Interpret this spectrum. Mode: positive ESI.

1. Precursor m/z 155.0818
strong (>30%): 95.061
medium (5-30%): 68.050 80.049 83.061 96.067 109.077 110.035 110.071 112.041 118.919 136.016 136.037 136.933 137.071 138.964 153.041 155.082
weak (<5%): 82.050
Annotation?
C7H11N2O2+; most likely C7H10N2O2 as [M+H]+. No structure assigned. tR 14 s.
Fragment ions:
m/z 155.082 C7H11N2O2+ precursor
m/z 137.071 C7H9N2O+ (loss of H2O)
m/z 112.041 C5H6NO2+ (loss of C2H5N)
m/z 109.077 C6H9N2+ (loss of CH2O2)
m/z 95.061 C5H7N2+ (loss of C2H4O2)
m/z 83.061 C4H7N2+ (loss of C3H4O2)
m/z 80.049 C5H6N+ (loss of C2H5NO2)
m/z 68.050 C4H6N+ (loss of C3H5NO2)

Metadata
Organism: Ceratotherium simum simum
Mass spectrometer: maXis
Preparation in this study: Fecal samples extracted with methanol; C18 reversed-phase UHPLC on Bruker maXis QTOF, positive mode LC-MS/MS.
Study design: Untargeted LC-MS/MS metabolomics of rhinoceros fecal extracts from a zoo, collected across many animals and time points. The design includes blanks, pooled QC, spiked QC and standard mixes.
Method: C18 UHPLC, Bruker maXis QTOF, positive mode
Material: feces
Extract: methanol
Data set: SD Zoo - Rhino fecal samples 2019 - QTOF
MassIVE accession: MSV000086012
